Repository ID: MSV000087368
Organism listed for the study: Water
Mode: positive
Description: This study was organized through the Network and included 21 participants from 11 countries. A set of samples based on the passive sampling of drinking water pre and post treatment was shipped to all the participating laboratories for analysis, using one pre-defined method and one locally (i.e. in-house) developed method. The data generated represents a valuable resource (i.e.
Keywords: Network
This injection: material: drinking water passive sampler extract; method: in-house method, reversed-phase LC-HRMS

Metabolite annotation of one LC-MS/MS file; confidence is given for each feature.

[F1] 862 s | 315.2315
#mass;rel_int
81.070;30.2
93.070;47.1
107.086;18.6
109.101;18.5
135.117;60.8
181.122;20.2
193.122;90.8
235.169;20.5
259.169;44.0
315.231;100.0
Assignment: C21H31O2+; most likely C21H30O2 as [M+H]+. No structure assigned. Estimated probability 0.95.
Structure candidates for C21H30O2 [M+H]+, most likely first: delta9-Tetrahydrocannabinol, CCCCCc1cc(O)c2c(c1)OC(C)(C)C1CCC(C)=CC21 (0.21); Cannabidiol, C=C(C)C1CCC(C)=CC1c1c(O)cc(CCCCC)cc1O (0.19); Isotetrahydrocannabinol, C=C(C)C1CCC2(C)CC1c1c(O)cc(CCCCC)cc1O2 (0.04); C=C(C)C1CCC=C(C)C1c1c(O)cc(CCCCC)cc1O (0.04); CC=CC1CCC(C)=CC1c1c(O)cc(CCCCC)cc1O (0.04); not listed (0.48)
Peak assignments: 81.070 C6H9+; 93.070 C7H9+; 107.086 C8H11+; 109.101 C8H13+; 135.117 C10H15+; 181.122 C11H17O2+; 193.122 C12H17O2+; 235.169 C15H23O2+ (C6H8 lost); 259.169 C17H23O2+ (C4H8 lost); 315.231 C21H31O2+ (precursor)

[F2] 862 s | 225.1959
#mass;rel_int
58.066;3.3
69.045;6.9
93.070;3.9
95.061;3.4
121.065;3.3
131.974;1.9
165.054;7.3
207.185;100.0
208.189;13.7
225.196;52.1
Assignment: C13H25N2O+; most likely C13H24N2O as [M+H]+. No structure assigned. Estimated probability 0.96.
Structure candidates for C13H24N2O [M+H]+, most likely first: 1-(1H-imidazol-2-yl)decan-1-ol, CCCCCCCCCC(O)c1ncc[nH]1 (0.36); 1-(1H-imidazol-2-yl)decan-2-ol, CCCCCCCCC(O)Cc1ncc[nH]1 (0.12); CCCCCCCCCC(O)c1cnc[nH]1 (in silico) (0.04); not listed (0.48)
Peak assignments: 69.045 C3H5N2+; 207.185 C13H23N2+ (H2O lost); 225.196 C13H25N2O+ (precursor)

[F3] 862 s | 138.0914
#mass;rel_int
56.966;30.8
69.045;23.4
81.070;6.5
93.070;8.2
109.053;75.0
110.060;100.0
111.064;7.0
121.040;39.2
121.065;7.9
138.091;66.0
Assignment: C8H12NO+; most likely C8H11NO as [M+H]+. No structure assigned. Estimated probability 0.95.
Structure candidates for C8H11NO [M+H]+, most likely first: 4-(ethylamino)phenol, CCNc1ccc(O)cc1 (0.15); not listed (0.85)
Peak assignments: 81.070 C6H9+ (C2H3NO lost); 93.070 C7H9+ (CH3NO lost); 109.053 C6H7NO+•; 110.060 C6H8NO+ (C2H4 lost); 121.065 C8H9O+ (NH3 lost); 138.091 C8H12NO+ (precursor)

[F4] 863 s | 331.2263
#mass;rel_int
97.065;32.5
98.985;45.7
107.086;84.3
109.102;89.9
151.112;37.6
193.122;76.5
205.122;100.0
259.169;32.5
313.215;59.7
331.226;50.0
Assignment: Composition C21H31O3+; not identified further. Estimated probability 1.00.
Peak assignments: 97.065 C6H9O+; 107.086 C8H11+; 109.102 C8H13+; 151.112 C10H15O+; 193.122 C12H17O2+; 205.122 C13H17O2+; 259.169 C17H23O2+ (C4H8O lost); 331.226 C21H31O3+ (precursor)

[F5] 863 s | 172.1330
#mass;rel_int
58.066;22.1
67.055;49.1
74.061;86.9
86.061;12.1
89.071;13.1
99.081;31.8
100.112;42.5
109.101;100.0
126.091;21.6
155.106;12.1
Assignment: Composition C9H18NO2+; not identified further. Estimated probability 1.00.
Peak assignments: 67.055 C5H7+; 99.081 C6H11O+ (C3H7NO lost); 109.101 C8H13+ (CH5NO2 lost); 155.106 C9H15O2+ (NH3 lost)

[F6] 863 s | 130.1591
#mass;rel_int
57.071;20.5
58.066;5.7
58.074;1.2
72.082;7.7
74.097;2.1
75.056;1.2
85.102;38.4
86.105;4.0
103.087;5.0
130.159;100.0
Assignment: Composition C8H20N+; not identified further. Estimated probability 0.97.
Peak assignments: 57.071 C4H9+ (C4H11N lost); 58.066 C3H8N+ (C5H12 lost); 72.082 C4H10N+ (C4H10 lost); 74.097 C4H12N+ (C4H8 lost); 85.102 C6H13+ (C2H7N lost); 130.159 C8H20N+ (precursor)

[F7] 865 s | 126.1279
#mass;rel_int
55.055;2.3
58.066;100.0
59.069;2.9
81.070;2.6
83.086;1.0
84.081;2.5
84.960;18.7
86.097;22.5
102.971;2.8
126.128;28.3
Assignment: Composition C8H16N+; not identified further. May be an in-source fragment. Estimated probability 0.98.
Peak assignments: 58.066 C3H8N+ (C5H8 lost); 86.097 C5H12N+ (C3H4 lost); 126.128 C8H16N+ (precursor)

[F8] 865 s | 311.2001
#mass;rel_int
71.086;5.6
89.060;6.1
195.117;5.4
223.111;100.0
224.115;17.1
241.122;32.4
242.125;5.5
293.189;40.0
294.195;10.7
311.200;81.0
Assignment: Cannabinol, CCCCCc1cc(O)c2c(c1)OC(C)(C)c1ccc(C)cc1-2 or a close isomer (C21H26O2, [M+H]+). Estimated probability 0.97.
Structure candidates for C21H26O2 [M+H]+, most likely first: Cannabinol, CCCCCc1cc(O)c2c(c1)OC(C)(C)c1ccc(C)cc1-2 (0.36); Cannabinodiol, C=C(C)c1ccc(C)cc1-c1c(O)cc(CCCCC)cc1O (0.05); 6,6,10-trimethyl-3-pentylbenzo[c]chromen-1-ol, CCCCCc1cc(O)c2c(c1)OC(C)(C)c1cccc(C)c1-2 (0.04); not listed (0.55)
Peak assignments: 71.086 C5H11+; 195.117 C15H15+; 223.111 C16H15O+ (C5H12O lost); 241.122 C16H17O2+ (C5H10 lost); 293.189 C21H25O+ (H2O lost); 311.200 C21H27O2+ (precursor)

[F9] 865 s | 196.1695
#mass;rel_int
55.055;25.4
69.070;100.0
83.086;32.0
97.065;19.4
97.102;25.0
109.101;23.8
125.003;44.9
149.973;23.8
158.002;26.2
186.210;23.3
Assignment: Composition C12H22NO+; not identified further. Estimated probability 0.95.
Peak assignments: 55.055 C4H7+; 69.070 C5H9+; 83.086 C6H11+; 97.065 C6H9O+ (C6H13N lost); 97.102 C7H13+ (C5H9NO lost); 109.101 C8H13+ (C4H9NO lost)

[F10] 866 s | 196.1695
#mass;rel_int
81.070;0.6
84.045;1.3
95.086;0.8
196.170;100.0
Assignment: Composition C12H22NO+; not identified further. Estimated probability 1.00.
Peak assignments: 81.070 C6H9+; 84.045 C4H6NO+; 95.086 C7H11+; 196.170 C12H22NO+ (precursor)

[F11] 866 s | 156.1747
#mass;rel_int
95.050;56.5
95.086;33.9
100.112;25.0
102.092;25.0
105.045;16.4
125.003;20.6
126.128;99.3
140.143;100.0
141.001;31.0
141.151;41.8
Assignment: Composition C10H22N+; not identified further. Estimated probability 0.98.
Peak assignments: 100.112 C6H14N+ (C4H8 lost); 126.128 C8H16N+ (C2H6 lost); 140.143 C9H18N+ (CH4 lost)

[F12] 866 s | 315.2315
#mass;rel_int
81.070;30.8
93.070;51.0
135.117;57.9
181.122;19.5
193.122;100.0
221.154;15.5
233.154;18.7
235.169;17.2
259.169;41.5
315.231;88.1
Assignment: C21H31O2+; most likely C21H30O2 as [M+H]+. No structure assigned. Estimated probability 0.95.
Structure candidates for C21H30O2 [M+H]+, most likely first: delta9-Tetrahydrocannabinol, CCCCCc1cc(O)c2c(c1)OC(C)(C)C1CCC(C)=CC21 (0.21); Cannabidiol, C=C(C)C1CCC(C)=CC1c1c(O)cc(CCCCC)cc1O (0.19); Isotetrahydrocannabinol, C=C(C)C1CCC2(C)CC1c1c(O)cc(CCCCC)cc1O2 (0.04); C=C(C)C1CCC=C(C)C1c1c(O)cc(CCCCC)cc1O (0.04); CC=CC1CCC(C)=CC1c1c(O)cc(CCCCC)cc1O (0.04); not listed (0.48)
Peak assignments: 81.070 C6H9+; 93.070 C7H9+; 135.117 C10H15+; 181.122 C11H17O2+; 193.122 C12H17O2+; 221.154 C14H21O2+ (C7H10 lost); 233.154 C15H21O2+ (C6H10 lost); 235.169 C15H23O2+ (C6H8 lost); 259.169 C17H23O2+ (C4H8 lost); 315.231 C21H31O2+ (precursor)

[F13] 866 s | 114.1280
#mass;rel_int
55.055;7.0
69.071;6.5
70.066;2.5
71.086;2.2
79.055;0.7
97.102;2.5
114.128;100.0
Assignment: C7H16N+; most likely C7H15N as [M+H]+. No structure assigned. Estimated probability 0.99.
Structure candidates for C7H15N [M+H]+, most likely first: Azocane, C1CCCNCCC1 (0.10); 2,6-Dimethylpiperidine, CC1CCCC(C)N1 (0.04); hept-6-en-1-amine, C=CCCCCCN (0.03); N-ethenyl-3-methylbutan-1-amine, C=CNCCC(C)C (0.03); not listed (0.80)
Peak assignments: 55.055 C4H7+ (C3H9N lost); 69.071 C5H9+ (C2H7N lost); 70.066 C4H8N+ (C3H8 lost); 71.086 C5H11+ (C2H5N lost); 97.102 C7H13+ (NH3 lost); 114.128 C7H16N+ (precursor)

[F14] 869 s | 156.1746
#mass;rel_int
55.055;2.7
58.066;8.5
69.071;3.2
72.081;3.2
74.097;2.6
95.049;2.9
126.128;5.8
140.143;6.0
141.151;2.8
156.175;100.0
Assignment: Composition C10H22N+; not identified further. Estimated probability 1.00.
Structure candidates for C10H22N [M]+, most likely first: 1,1,4,4-tetramethylazepan-1-ium, CC1(C)CCC[N+](C)(C)CC1 (0.10); 1,1,2,2,3,3-hexamethylpyrrolidin-1-ium, CC1(C)CC[N+](C)(C)C1(C)C (0.04); not listed (0.86)
Peak assignments: 55.055 C4H7+; 58.066 C3H8N+ (C7H14 lost); 69.071 C5H9+ (C5H13N lost); 72.081 C4H10N+ (C6H12 lost); 74.097 C4H12N+ (C6H10 lost); 126.128 C8H16N+ (C2H6 lost); 140.143 C9H18N+ (CH4 lost); 156.175 C10H22N+ (precursor)

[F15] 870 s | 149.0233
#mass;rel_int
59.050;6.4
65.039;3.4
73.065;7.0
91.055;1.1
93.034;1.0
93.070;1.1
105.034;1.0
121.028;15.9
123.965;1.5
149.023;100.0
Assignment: Composition C8H5O3+; not identified further. Estimated probability 1.00.
Peak assignments: 65.039 C5H5+ (C3O3 lost); 93.034 C6H5O+ (C2O2 lost); 105.034 C7H5O+ (CO2 lost); 121.028 C7H5O2+ (CO lost); 149.023 C8H5O3+ (precursor)

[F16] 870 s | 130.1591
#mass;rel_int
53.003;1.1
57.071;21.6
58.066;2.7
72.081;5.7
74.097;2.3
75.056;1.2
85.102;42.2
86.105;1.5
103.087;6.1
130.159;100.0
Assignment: Composition C8H20N+; not identified further. Estimated probability 0.97.
Peak assignments: 57.071 C4H9+ (C4H11N lost); 58.066 C3H8N+ (C5H12 lost); 72.081 C4H10N+ (C4H10 lost); 74.097 C4H12N+ (C4H8 lost); 85.102 C6H13+ (C2H7N lost); 130.159 C8H20N+ (precursor)

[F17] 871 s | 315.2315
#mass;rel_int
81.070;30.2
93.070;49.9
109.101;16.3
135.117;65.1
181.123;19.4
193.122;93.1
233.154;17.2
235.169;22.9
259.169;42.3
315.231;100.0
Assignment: C21H31O2+; most likely C21H30O2 as [M+H]+. No structure assigned. Estimated probability 0.95.
Structure candidates for C21H30O2 [M+H]+, most likely first: delta9-Tetrahydrocannabinol, CCCCCc1cc(O)c2c(c1)OC(C)(C)C1CCC(C)=CC21 (0.21); Cannabidiol, C=C(C)C1CCC(C)=CC1c1c(O)cc(CCCCC)cc1O (0.19); Isotetrahydrocannabinol, C=C(C)C1CCC2(C)CC1c1c(O)cc(CCCCC)cc1O2 (0.04); C=C(C)C1CCC=C(C)C1c1c(O)cc(CCCCC)cc1O (0.04); CC=CC1CCC(C)=CC1c1c(O)cc(CCCCC)cc1O (0.04); not listed (0.48)
Peak assignments: 81.070 C6H9+; 93.070 C7H9+; 109.101 C8H13+; 135.117 C10H15+; 181.123 C11H17O2+; 193.122 C12H17O2+; 233.154 C15H21O2+ (C6H10 lost); 235.169 C15H23O2+ (C6H8 lost); 259.169 C17H23O2+ (C4H8 lost); 315.231 C21H31O2+ (precursor)

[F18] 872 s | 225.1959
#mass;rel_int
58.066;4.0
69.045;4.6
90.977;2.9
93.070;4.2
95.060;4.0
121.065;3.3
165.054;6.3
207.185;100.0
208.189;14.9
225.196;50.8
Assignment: C13H25N2O+; most likely C13H24N2O as [M+H]+. No structure assigned. Estimated probability 0.96.
Structure candidates for C13H24N2O [M+H]+, most likely first: 1-(1H-imidazol-2-yl)decan-1-ol, CCCCCCCCCC(O)c1ncc[nH]1 (0.36); 1-(1H-imidazol-2-yl)decan-2-ol, CCCCCCCCC(O)Cc1ncc[nH]1 (0.12); CCCCCCCCCC(O)c1cnc[nH]1 (in silico) (0.04); not listed (0.48)
Peak assignments: 69.045 C3H5N2+; 93.070 C7H9+; 95.060 C5H7N2+; 207.185 C13H23N2+ (H2O lost); 225.196 C13H25N2O+ (precursor)

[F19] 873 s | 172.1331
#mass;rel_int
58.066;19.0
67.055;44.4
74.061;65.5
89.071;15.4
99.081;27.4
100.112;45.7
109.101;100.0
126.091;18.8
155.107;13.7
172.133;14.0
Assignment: Composition C9H18NO2+; not identified further. Estimated probability 1.00.
Peak assignments: 67.055 C5H7+; 99.081 C6H11O+ (C3H7NO lost); 109.101 C8H13+ (CH5NO2 lost); 155.107 C9H15O2+ (NH3 lost); 172.133 C9H18NO2+ (precursor)

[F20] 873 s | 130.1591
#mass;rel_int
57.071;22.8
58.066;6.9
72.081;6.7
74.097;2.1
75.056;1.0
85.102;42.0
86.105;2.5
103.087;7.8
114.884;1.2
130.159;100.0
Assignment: Composition C8H20N+; not identified further. Estimated probability 0.97.
Peak assignments: 57.071 C4H9+ (C4H11N lost); 58.066 C3H8N+ (C5H12 lost); 72.081 C4H10N+ (C4H10 lost); 74.097 C4H12N+ (C4H8 lost); 85.102 C6H13+ (C2H7N lost); 130.159 C8H20N+ (precursor)

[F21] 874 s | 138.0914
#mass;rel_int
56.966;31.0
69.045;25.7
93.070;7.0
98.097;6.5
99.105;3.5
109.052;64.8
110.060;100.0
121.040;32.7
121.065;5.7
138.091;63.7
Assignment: C8H12NO+; most likely C8H11NO as [M+H]+. No structure assigned. Estimated probability 0.95.
Structure candidates for C8H11NO [M+H]+, most likely first: 4-(ethylamino)phenol, CCNc1ccc(O)cc1 (0.15); not listed (0.85)
Peak assignments: 93.070 C7H9+ (CH3NO lost); 109.052 C6H7NO+•; 110.060 C6H8NO+ (C2H4 lost); 121.065 C8H9O+ (NH3 lost); 138.091 C8H12NO+ (precursor)

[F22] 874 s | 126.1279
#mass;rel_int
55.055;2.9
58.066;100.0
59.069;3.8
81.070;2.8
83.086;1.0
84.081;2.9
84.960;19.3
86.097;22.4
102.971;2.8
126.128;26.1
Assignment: Composition C8H16N+; not identified further. May be an in-source fragment. Estimated probability 0.98.
Peak assignments: 58.066 C3H8N+ (C5H8 lost); 86.097 C5H12N+ (C3H4 lost); 126.128 C8H16N+ (precursor)

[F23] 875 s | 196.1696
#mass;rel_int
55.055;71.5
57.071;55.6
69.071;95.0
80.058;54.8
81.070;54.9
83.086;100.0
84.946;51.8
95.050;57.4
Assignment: Composition C12H22NO+; not identified further. Estimated probability 0.99.
Peak assignments: 55.055 C4H7+; 57.071 C4H9+; 69.071 C5H9+; 81.070 C6H9+; 83.086 C6H11+; 95.050 C6H7O+

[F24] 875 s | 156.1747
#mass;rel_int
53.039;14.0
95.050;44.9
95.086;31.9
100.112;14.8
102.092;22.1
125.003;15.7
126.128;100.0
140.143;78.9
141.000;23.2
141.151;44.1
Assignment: Composition C10H22N+; not identified further. Estimated probability 1.00.
Structure candidates for C10H22N [M]+, most likely first: 1,1,4,4-tetramethylazepan-1-ium, CC1(C)CCC[N+](C)(C)CC1 (0.09); 1,1,2,2,3,3-hexamethylpyrrolidin-1-ium, CC1(C)CC[N+](C)(C)C1(C)C (0.04); not listed (0.87)
Peak assignments: 53.039 C4H5+; 100.112 C6H14N+ (C4H8 lost); 126.128 C8H16N+ (C2H6 lost); 140.143 C9H18N+ (CH4 lost)

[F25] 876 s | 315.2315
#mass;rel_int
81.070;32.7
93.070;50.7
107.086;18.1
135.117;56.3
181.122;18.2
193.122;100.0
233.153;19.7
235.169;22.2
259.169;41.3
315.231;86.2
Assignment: C21H31O2+; most likely C21H30O2 as [M+H]+. No structure assigned. Estimated probability 0.95.
Structure candidates for C21H30O2 [M+H]+, most likely first: delta9-Tetrahydrocannabinol, CCCCCc1cc(O)c2c(c1)OC(C)(C)C1CCC(C)=CC21 (0.21); Cannabidiol, C=C(C)C1CCC(C)=CC1c1c(O)cc(CCCCC)cc1O (0.19); Isotetrahydrocannabinol, C=C(C)C1CCC2(C)CC1c1c(O)cc(CCCCC)cc1O2 (0.04); C=C(C)C1CCC=C(C)C1c1c(O)cc(CCCCC)cc1O (0.04); CC=CC1CCC(C)=CC1c1c(O)cc(CCCCC)cc1O (0.04); not listed (0.48)
Peak assignments: 81.070 C6H9+; 93.070 C7H9+; 107.086 C8H11+; 135.117 C10H15+; 181.122 C11H17O2+; 193.122 C12H17O2+; 233.153 C15H21O2+ (C6H10 lost); 235.169 C15H23O2+ (C6H8 lost); 259.169 C17H23O2+ (C4H8 lost); 315.231 C21H31O2+ (precursor)

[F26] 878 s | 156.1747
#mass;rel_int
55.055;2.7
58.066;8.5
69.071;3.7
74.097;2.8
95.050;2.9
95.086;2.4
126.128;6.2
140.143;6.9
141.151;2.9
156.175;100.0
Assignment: Composition C10H22N+; not identified further. Estimated probability 1.00.
Structure candidates for C10H22N [M]+, most likely first: 1,1,4,4-tetramethylazepan-1-ium, CC1(C)CCC[N+](C)(C)CC1 (0.10); 1,1,2,2,3,3-hexamethylpyrrolidin-1-ium, CC1(C)CC[N+](C)(C)C1(C)C (0.04); not listed (0.86)
Peak assignments: 55.055 C4H7+; 58.066 C3H8N+ (C7H14 lost); 69.071 C5H9+ (C5H13N lost); 74.097 C4H12N+ (C6H10 lost); 126.128 C8H16N+ (C2H6 lost); 140.143 C9H18N+ (CH4 lost); 156.175 C10H22N+ (precursor)

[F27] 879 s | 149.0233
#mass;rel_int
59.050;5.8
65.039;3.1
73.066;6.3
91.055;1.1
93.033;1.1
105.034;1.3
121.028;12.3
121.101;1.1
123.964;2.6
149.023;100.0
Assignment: Composition C8H5O3+; not identified further. Estimated probability 1.00.
Peak assignments: 65.039 C5H5+ (C3O3 lost); 93.033 C6H5O+ (C2O2 lost); 105.034 C7H5O+ (CO2 lost); 121.028 C7H5O2+ (CO lost); 149.023 C8H5O3+ (precursor)

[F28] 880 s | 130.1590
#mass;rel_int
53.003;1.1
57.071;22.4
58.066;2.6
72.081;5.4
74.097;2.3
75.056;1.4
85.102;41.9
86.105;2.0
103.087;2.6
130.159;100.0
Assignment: Composition C8H20N+; not identified further. Class: Organonitrogen compounds. Estimated probability 0.97.
Peak assignments: 57.071 C4H9+ (C4H11N lost); 58.066 C3H8N+ (C5H12 lost); 72.081 C4H10N+ (C4H10 lost); 74.097 C4H12N+ (C4H8 lost); 85.102 C6H13+ (C2H7N lost); 130.159 C8H20N+ (precursor)

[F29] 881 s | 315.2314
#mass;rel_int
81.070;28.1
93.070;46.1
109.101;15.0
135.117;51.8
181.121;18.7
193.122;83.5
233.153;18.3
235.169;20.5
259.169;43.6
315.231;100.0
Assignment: C21H31O2+; most likely C21H30O2 as [M+H]+. No structure assigned. Estimated probability 0.95.
Structure candidates for C21H30O2 [M+H]+, most likely first: delta9-Tetrahydrocannabinol, CCCCCc1cc(O)c2c(c1)OC(C)(C)C1CCC(C)=CC21 (0.21); Cannabidiol, C=C(C)C1CCC(C)=CC1c1c(O)cc(CCCCC)cc1O (0.19); Isotetrahydrocannabinol, C=C(C)C1CCC2(C)CC1c1c(O)cc(CCCCC)cc1O2 (0.04); C=C(C)C1CCC=C(C)C1c1c(O)cc(CCCCC)cc1O (0.04); CC=CC1CCC(C)=CC1c1c(O)cc(CCCCC)cc1O (0.04); not listed (0.48)
Peak assignments: 81.070 C6H9+; 93.070 C7H9+; 109.101 C8H13+; 135.117 C10H15+; 181.121 C11H17O2+; 193.122 C12H17O2+; 233.153 C15H21O2+ (C6H10 lost); 235.169 C15H23O2+ (C6H8 lost); 259.169 C17H23O2+ (C4H8 lost); 315.231 C21H31O2+ (precursor)

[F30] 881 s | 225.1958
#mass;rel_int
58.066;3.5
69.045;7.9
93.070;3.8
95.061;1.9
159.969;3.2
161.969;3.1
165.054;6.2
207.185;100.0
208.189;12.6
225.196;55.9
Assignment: C13H25N2O+; most likely C13H24N2O as [M+H]+. No structure assigned. Estimated probability 0.95.
Structure candidates for C13H24N2O [M+H]+, most likely first: 1-(1H-imidazol-2-yl)decan-1-ol, CCCCCCCCCC(O)c1ncc[nH]1 (0.36); 1-(1H-imidazol-2-yl)decan-2-ol, CCCCCCCCC(O)Cc1ncc[nH]1 (0.12); CCCCCCCCCC(O)c1cnc[nH]1 (in silico) (0.04); not listed (0.48)
Peak assignments: 69.045 C3H5N2+; 207.185 C13H23N2+ (H2O lost); 225.196 C13H25N2O+ (precursor)
